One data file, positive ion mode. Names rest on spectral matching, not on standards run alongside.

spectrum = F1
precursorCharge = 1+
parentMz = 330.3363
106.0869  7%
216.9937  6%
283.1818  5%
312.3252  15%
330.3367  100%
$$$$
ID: Ion formula C20H44NO2+; adduct and structure open. Estimated probability 0.99. Observed at 5.7 min.
Fragment ions: 330.3367 C20H44NO2+ (precursor); 312.3252 C20H42NO+ (H2O lost); 106.0869 C4H12NO2+
Ranked candidates for C20H40O2 [M+NH4]+: eicosanoate, CCCCCCCCCCCCCCCCCCCC(=O)O 0.13; none of these 0.87

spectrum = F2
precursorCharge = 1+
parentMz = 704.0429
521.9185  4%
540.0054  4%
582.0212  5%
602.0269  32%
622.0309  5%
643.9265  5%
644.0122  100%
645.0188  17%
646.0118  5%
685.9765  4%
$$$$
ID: Level 4: C19H21ClF3N3O20 | [M+H]+. Observed at 2.9 min.
Fragment ions: 645.0188 C18H19ClF3NO19+•; 644.0122 C18H18ClF3NO19+ (CH4N2O lost); 582.0212 C16H16ClF3N3O15+

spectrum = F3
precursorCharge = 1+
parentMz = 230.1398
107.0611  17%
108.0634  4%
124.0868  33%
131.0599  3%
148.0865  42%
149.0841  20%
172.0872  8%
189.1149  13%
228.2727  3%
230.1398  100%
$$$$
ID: Ion formula C12H16N5+; adduct and structure open. Estimated probability 1.00. Observed at 12.3 min.
Fragment ions: 230.1398 C12H16N5+ (precursor); 172.0872 C10H10N3+ (C2H6N2 lost); 148.0865 C8H10N3+ (C4H6N2 lost); 131.0599 C8H7N2+ (C4H9N3 lost); 124.0868 C6H10N3+; 107.0611 C6H7N2+

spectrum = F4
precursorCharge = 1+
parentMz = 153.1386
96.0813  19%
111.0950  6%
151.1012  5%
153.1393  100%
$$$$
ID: Ion formula C9H17N2+; adduct and structure open. Estimated probability 1.00. Observed at 11.1 min.
Fragment ions: 153.1393 C9H17N2+ (precursor); 96.0813 C6H10N+ (C3H7N lost)

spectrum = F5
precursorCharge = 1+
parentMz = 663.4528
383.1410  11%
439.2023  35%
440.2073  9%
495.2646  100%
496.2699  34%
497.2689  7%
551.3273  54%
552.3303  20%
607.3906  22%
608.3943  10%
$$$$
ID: Putatively Tris(2,4-di-tert-butylphenyl)phosphate (C42H63O4P, [M+H]+): CC(C)(C)c1cc(C(C)(C)C)ccc1OP(=O)(Oc1ccc(C(C)(C)C)cc1C(C)(C)C)Oc1ccc(C(C)(C)C)cc1C(C)(C)C. Observed at 9.7 min.
Fragment ions: 607.3906 C38H56O4P+ (C4H8 lost); 551.3273 C34H48O4P+; 495.2646 C30H40O4P+; 439.2023 C26H32O4P+; 383.1410 C22H24O4P+

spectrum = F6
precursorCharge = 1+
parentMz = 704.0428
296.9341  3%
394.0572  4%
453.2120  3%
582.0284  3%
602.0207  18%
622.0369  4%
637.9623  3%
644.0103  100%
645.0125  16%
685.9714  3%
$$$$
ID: Best formula C19H21ClF3N3O20 as [M+H]+; not identified further. Observed at 13.3 min.
Fragment ions: 644.0103 C18H18ClF3NO19+ (CH4N2O lost)

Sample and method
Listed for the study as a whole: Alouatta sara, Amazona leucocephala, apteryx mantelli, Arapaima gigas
Acquired on: maXis
Method: positive ESI, C18, maXis qTOF
Data set: BileAcid - AnimalExtracts 88 positive
Keywords: bile acid, animal extract
